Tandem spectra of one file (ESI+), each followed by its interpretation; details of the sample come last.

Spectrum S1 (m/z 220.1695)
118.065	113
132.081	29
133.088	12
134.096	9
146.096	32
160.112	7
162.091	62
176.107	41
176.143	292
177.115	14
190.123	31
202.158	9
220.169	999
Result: C14H22NO+; most likely C14H21NO as [M+H]+. No structure assigned. Confidence 0.98. CE 27.5.
Peaks: m/z 220.169 C14H22NO+ precursor; m/z 190.123 C12H16NO+; m/z 176.143 C12H18N+; m/z 176.107 C11H14NO+; m/z 162.091 C10H12NO+; m/z 146.096 C10H12N+; m/z 132.081 C9H10N+; m/z 118.065 C8H8N+
Structure candidates for C14H21NO [M+H]+, most likely first: 4-(4-butylphenyl)morpholine, CCCCc1ccc(N2CCOCC2)cc1 (0.14); 4-[4-(2-methylpropyl)phenyl]morpholine, CC(C)Cc1ccc(N2CCOCC2)cc1 (0.05); 4-[3-(2-methylpropyl)phenyl]morpholine, CC(C)Cc1cccc(N2CCOCC2)c1 (0.04); something else (0.77)

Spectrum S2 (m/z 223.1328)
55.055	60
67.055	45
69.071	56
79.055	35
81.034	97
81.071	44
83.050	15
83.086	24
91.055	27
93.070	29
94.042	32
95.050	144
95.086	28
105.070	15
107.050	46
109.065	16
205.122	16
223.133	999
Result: Ion formula C13H19O3+; adduct and structure open. Confidence 0.99. CE 27.5.
Peaks: m/z 223.133 C13H19O3+ precursor; m/z 205.122 C13H17O2+; m/z 109.065 C7H9O+; m/z 107.050 C7H7O+; m/z 105.070 C8H9+; m/z 95.086 C7H11+; m/z 95.050 C6H7O+; m/z 94.042 C6H6O+•; m/z 93.070 C7H9+; m/z 91.055 C7H7+; m/z 83.086 C6H11+; m/z 83.050 C5H7O+; m/z 81.071 C6H9+; m/z 81.034 C5H5O+; m/z 79.055 C6H7+; m/z 69.071 C5H9+; m/z 67.055 C5H7+; m/z 55.055 C4H7+

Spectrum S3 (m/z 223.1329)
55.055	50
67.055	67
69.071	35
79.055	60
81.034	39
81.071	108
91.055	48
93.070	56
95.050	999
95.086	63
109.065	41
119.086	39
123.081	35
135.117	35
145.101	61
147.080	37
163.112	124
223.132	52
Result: Ion formula C13H19O3+; adduct and structure open. Confidence 0.99. CE 27.5.
Peaks: m/z 223.132 C13H19O3+ precursor; m/z 163.112 C11H15O+; m/z 145.101 C11H13+; m/z 109.065 C7H9O+; m/z 95.086 C7H11+; m/z 95.050 C6H7O+; m/z 93.070 C7H9+; m/z 91.055 C7H7+; m/z 81.071 C6H9+; m/z 79.055 C6H7+; m/z 67.055 C5H7+; m/z 55.055 C4H7+

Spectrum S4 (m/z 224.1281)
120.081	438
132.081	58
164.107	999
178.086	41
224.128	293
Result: Ion formula C12H18NO3+; adduct and structure open. Confidence 0.92. CE 27.5.
Peaks: m/z 224.128 C12H18NO3+ precursor; m/z 178.086 C10H12NO2+; m/z 164.107 C10H14NO+; m/z 132.081 C9H10N+; m/z 120.081 C8H10N+

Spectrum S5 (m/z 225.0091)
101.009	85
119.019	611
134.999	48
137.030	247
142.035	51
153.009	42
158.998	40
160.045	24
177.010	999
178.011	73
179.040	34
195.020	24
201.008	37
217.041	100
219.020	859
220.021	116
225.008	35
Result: No confident match or formula. CE 27.5.

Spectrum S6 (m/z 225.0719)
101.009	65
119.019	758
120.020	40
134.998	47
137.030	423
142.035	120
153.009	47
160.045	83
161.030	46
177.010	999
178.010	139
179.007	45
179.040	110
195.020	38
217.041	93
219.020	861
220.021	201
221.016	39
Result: Unknown. CE 27.5.

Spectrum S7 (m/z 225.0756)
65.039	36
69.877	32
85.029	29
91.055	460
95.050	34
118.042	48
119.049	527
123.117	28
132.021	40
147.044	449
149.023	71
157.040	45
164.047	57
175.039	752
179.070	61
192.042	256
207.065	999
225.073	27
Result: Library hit: Sinapic acid; C11H12O5; [M+H]+; COc1cc(C=CC(=O)O)cc(OC)c1O. Compound class: Phenylpropanoids and polyketides > Cinnamic acids and derivatives. CE 27.5.
Peaks: m/z 207.065 C11H11O4+; m/z 192.042 C10H8O4+•; m/z 179.070 C10H11O3+; m/z 175.039 C10H7O3+; m/z 149.023 C8H5O3+; m/z 147.044 C9H7O2+ coumaroyl acylium; m/z 119.049 C8H7O+; m/z 95.050 C6H7O+; m/z 91.055 C7H7+ benzyl/tropylium; m/z 65.039 C5H5+

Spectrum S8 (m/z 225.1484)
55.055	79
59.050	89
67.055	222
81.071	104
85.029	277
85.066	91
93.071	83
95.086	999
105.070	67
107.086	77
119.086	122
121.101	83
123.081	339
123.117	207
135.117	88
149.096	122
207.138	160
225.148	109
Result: C13H21O3+; most likely C13H20O3 as [M+H]+. No structure assigned. Confidence 0.89. CE 27.5.
Peaks: m/z 225.148 C13H21O3+ precursor; m/z 207.138 C13H19O2+; m/z 149.096 C10H13O+; m/z 135.117 C10H15+; m/z 123.117 C9H15+; m/z 123.081 C8H11O+; m/z 121.101 C9H13+; m/z 119.086 C9H11+; m/z 107.086 C8H11+; m/z 105.070 C8H9+; m/z 95.086 C7H11+; m/z 93.071 C7H9+; m/z 85.066 C5H9O+; m/z 85.029 C4H5O2+; m/z 81.071 C6H9+; m/z 67.055 C5H7+; m/z 59.050 C3H7O+; m/z 55.055 C4H7+

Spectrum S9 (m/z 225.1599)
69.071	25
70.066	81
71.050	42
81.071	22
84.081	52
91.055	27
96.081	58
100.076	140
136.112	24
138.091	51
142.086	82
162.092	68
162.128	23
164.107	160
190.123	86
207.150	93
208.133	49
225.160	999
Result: Ion formula C12H21N2O2+; adduct and structure open. Confidence 0.90. CE 27.5.
Peaks: m/z 225.160 C12H21N2O2+ precursor; m/z 208.133 C12H18NO2+; m/z 207.150 C12H19N2O+; m/z 190.123 C12H16NO+; m/z 164.107 C10H14NO+; m/z 162.128 C11H16N+; m/z 162.092 C10H12NO+; m/z 142.086 C7H12NO2+; m/z 138.091 C8H12NO+; m/z 136.112 C9H14N+; m/z 100.076 C5H10NO+; m/z 96.081 C6H10N+; m/z 91.055 C7H7+; m/z 84.081 C5H10N+; m/z 81.071 C6H9+; m/z 71.050 C4H7O+; m/z 70.066 C4H8N+; m/z 69.071 C5H9+

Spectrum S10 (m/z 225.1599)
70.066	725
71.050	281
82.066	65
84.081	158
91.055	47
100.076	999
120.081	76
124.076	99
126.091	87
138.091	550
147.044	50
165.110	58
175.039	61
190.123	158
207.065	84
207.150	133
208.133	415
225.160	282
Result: Ion formula C12H21N2O2+; adduct and structure open. Confidence 0.94. CE 27.5.
Peaks: m/z 225.160 C12H21N2O2+ precursor; m/z 208.133 C12H18NO2+; m/z 207.150 C12H19N2O+; m/z 190.123 C12H16NO+; m/z 138.091 C8H12NO+; m/z 126.091 C7H12NO+; m/z 124.076 C7H10NO+; m/z 120.081 C8H10N+; m/z 100.076 C5H10NO+; m/z 91.055 C7H7+; m/z 84.081 C5H10N+; m/z 82.066 C5H8N+; m/z 71.050 C4H7O+; m/z 70.066 C4H8N+

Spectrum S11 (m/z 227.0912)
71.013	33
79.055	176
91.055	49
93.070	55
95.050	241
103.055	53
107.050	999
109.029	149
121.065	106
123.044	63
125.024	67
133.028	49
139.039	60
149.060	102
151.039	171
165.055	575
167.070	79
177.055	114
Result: C11H15O5+; most likely C11H14O5 as [M+H]+. No structure assigned. Confidence 0.95. CE 27.5.
Peaks: m/z 177.055 C10H9O3+; m/z 167.070 C9H11O3+; m/z 165.055 C9H9O3+; m/z 151.039 C8H7O3+; m/z 149.060 C9H9O2+; m/z 139.039 C7H7O3+; m/z 133.028 C8H5O2+; m/z 125.024 C6H5O3+; m/z 123.044 C7H7O2+; m/z 121.065 C8H9O+; m/z 109.029 C6H5O2+; m/z 107.050 C7H7O+; m/z 103.055 C8H7+; m/z 95.050 C6H7O+; m/z 93.070 C7H9+; m/z 91.055 C7H7+; m/z 79.055 C6H7+
Structure candidates for C11H14O5 [M+H]+, most likely first: Sarracenin, COC(=O)C1=COC2OC3CC1C2C(C)O3 (0.27); COC(=O)C1=COC(C)C(C=O)C1CC=O (0.04); COC(=O)C1=COC2OC3OC(C)CC2C13 (0.04); something else (0.65)

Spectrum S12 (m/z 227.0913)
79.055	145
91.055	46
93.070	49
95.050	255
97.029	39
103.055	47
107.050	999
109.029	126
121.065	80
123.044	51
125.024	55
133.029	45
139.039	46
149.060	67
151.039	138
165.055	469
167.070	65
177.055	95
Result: C11H15O5+; most likely C11H14O5 as [M+H]+. No structure assigned. Confidence 0.95. CE 27.5.
Peaks: m/z 177.055 C10H9O3+; m/z 167.070 C9H11O3+; m/z 165.055 C9H9O3+; m/z 151.039 C8H7O3+; m/z 149.060 C9H9O2+; m/z 139.039 C7H7O3+; m/z 133.029 C8H5O2+; m/z 125.024 C6H5O3+; m/z 123.044 C7H7O2+; m/z 121.065 C8H9O+; m/z 109.029 C6H5O2+; m/z 107.050 C7H7O+; m/z 103.055 C8H7+; m/z 95.050 C6H7O+; m/z 93.070 C7H9+; m/z 91.055 C7H7+; m/z 79.055 C6H7+
Structure candidates for C11H14O5 [M+H]+, most likely first: Sarracenin, COC(=O)C1=COC2OC3CC1C2C(C)O3 (0.27); COC(=O)C1=COC(C)C(C=O)C1CC=O (0.04); COC(=O)C1=COC2OC3OC(C)CC2C13 (0.04); something else (0.65)

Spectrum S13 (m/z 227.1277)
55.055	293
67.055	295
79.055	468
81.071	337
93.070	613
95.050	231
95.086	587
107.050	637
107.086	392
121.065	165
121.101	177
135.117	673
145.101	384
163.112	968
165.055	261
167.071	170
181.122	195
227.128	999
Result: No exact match. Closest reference: Dihydroactinidiolide, CC1(C)CCCC2(C)OC(=O)C=C12 ([M+H]+ 181.1223), shifted by +46.0055 (+CH2O2). Ion C12H19O4+, neutral C12H18O4. Treat the relationship as a lead only. CE 27.5.
Peaks: m/z 227.128 C12H19O4+ precursor; m/z 181.122 C11H17O2+; m/z 167.071 C9H11O3+; m/z 163.112 C11H15O+; m/z 145.101 C11H13+; m/z 135.117 C10H15+; m/z 121.101 C9H13+; m/z 121.065 C8H9O+; m/z 107.086 C8H11+; m/z 107.050 C7H7O+; m/z 95.086 C7H11+; m/z 95.050 C6H7O+; m/z 93.070 C7H9+; m/z 81.071 C6H9+; m/z 79.055 C6H7+; m/z 67.055 C5H7+; m/z 55.055 C4H7+

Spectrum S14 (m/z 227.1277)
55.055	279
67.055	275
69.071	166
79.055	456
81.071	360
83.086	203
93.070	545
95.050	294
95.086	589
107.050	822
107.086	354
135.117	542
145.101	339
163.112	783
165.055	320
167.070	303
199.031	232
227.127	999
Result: C12H19O4+; most likely C12H18O4 as [M+H]+. No structure assigned. Confidence 0.85. CE 27.5.
Peaks: m/z 227.127 C12H19O4+ precursor; m/z 167.070 C9H11O3+; m/z 165.055 C9H9O3+; m/z 163.112 C11H15O+; m/z 145.101 C11H13+; m/z 135.117 C10H15+; m/z 107.086 C8H11+; m/z 107.050 C7H7O+; m/z 95.086 C7H11+; m/z 95.050 C6H7O+; m/z 93.070 C7H9+; m/z 83.086 C6H11+; m/z 81.071 C6H9+; m/z 79.055 C6H7+; m/z 69.071 C5H9+; m/z 67.055 C5H7+; m/z 55.055 C4H7+

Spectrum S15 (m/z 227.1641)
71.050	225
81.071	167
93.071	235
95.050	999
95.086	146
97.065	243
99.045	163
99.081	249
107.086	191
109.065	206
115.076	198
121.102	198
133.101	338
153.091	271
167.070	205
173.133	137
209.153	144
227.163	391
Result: C13H23O3+; most likely C13H22O3 as [M+H]+. No structure assigned. Confidence 0.93. CE 27.5.
Peaks: m/z 227.163 C13H23O3+ precursor; m/z 173.133 C13H17+; m/z 153.091 C9H13O2+; m/z 133.101 C10H13+; m/z 121.102 C9H13+; m/z 115.076 C6H11O2+; m/z 109.065 C7H9O+; m/z 107.086 C8H11+; m/z 99.081 C6H11O+; m/z 99.045 C5H7O2+; m/z 97.065 C6H9O+; m/z 95.086 C7H11+; m/z 95.050 C6H7O+; m/z 93.071 C7H9+; m/z 81.071 C6H9+; m/z 71.050 C4H7O+

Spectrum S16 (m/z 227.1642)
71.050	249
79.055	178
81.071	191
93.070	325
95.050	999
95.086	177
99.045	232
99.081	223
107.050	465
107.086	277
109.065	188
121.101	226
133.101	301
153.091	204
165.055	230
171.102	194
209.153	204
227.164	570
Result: C13H23O3+; most likely C13H22O3 as [M+H]+. No structure assigned. Confidence 0.91. CE 27.5.
Peaks: m/z 227.164 C13H23O3+ precursor; m/z 171.102 C9H15O3+; m/z 153.091 C9H13O2+; m/z 133.101 C10H13+; m/z 121.101 C9H13+; m/z 109.065 C7H9O+; m/z 107.086 C8H11+; m/z 107.050 C7H7O+; m/z 99.081 C6H11O+; m/z 99.045 C5H7O2+; m/z 95.086 C7H11+; m/z 95.050 C6H7O+; m/z 93.070 C7H9+; m/z 81.071 C6H9+; m/z 79.055 C6H7+; m/z 71.050 C4H7O+

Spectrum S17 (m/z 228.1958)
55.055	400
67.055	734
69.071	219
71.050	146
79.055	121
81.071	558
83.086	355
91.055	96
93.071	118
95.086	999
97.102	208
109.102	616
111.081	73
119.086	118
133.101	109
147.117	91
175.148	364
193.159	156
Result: Ion formula C13H26NO2+; adduct and structure open. Confidence 1.00. CE 27.5.
Peaks: m/z 193.159 C13H21O+; m/z 175.148 C13H19+; m/z 147.117 C11H15+; m/z 133.101 C10H13+; m/z 119.086 C9H11+; m/z 111.081 C7H11O+; m/z 109.102 C8H13+; m/z 97.102 C7H13+; m/z 95.086 C7H11+; m/z 93.071 C7H9+; m/z 91.055 C7H7+; m/z 83.086 C6H11+; m/z 81.071 C6H9+; m/z 79.055 C6H7+; m/z 71.050 C4H7O+; m/z 69.071 C5H9+; m/z 67.055 C5H7+; m/z 55.055 C4H7+

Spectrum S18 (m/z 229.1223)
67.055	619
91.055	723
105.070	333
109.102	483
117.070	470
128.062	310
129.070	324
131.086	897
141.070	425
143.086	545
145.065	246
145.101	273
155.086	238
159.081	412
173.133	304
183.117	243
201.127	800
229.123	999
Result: Ion formula C15H17O2+; adduct and structure open. Confidence 1.00. CE 27.5.
Peaks: m/z 229.123 C15H17O2+ precursor; m/z 201.127 C14H17O+; m/z 183.117 C14H15+; m/z 173.133 C13H17+; m/z 159.081 C11H11O+; m/z 155.086 C12H11+; m/z 145.101 C11H13+; m/z 145.065 C10H9O+; m/z 143.086 C11H11+; m/z 141.070 C11H9+; m/z 131.086 C10H11+; m/z 129.070 C10H9+; m/z 128.062 C10H8+•; m/z 117.070 C9H9+; m/z 109.102 C8H13+; m/z 105.070 C8H9+; m/z 91.055 C7H7+; m/z 67.055 C5H7+

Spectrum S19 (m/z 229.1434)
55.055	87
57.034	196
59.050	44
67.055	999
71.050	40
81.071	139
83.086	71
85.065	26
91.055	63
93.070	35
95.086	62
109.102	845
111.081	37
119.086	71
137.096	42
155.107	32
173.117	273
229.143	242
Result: C12H21O4+; most likely C12H20O4 as [M+H]+. No structure assigned. Confidence 0.96. CE 27.5.
Peaks: m/z 229.143 C12H21O4+ precursor; m/z 173.117 C9H17O3+; m/z 137.096 C9H13O+; m/z 119.086 C9H11+; m/z 109.102 C8H13+; m/z 95.086 C7H11+; m/z 91.055 C7H7+; m/z 83.086 C6H11+; m/z 81.071 C6H9+; m/z 71.050 C4H7O+; m/z 67.055 C5H7+; m/z 59.050 C3H7O+; m/z 57.034 C3H5O+; m/z 55.055 C4H7+

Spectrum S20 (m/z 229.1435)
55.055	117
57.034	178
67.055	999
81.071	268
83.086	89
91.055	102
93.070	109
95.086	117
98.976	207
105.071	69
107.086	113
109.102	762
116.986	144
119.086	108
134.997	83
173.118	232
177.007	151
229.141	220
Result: C12H21O4+; most likely C12H20O4 as [M+H]+. No structure assigned. Confidence 0.91. CE 27.5.
Peaks: m/z 173.118 C9H17O3+; m/z 119.086 C9H11+; m/z 109.102 C8H13+; m/z 107.086 C8H11+; m/z 105.071 C8H9+; m/z 95.086 C7H11+; m/z 93.070 C7H9+; m/z 91.055 C7H7+; m/z 83.086 C6H11+; m/z 81.071 C6H9+; m/z 67.055 C5H7+; m/z 57.034 C3H5O+; m/z 55.055 C4H7+

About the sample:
Source given for the study: Hydrangea macrophylla
Mass spectrometer: Q Exactive
Title: Reference metabolome of Hydrangea macrophylla, several tissues, redundant spectra removed
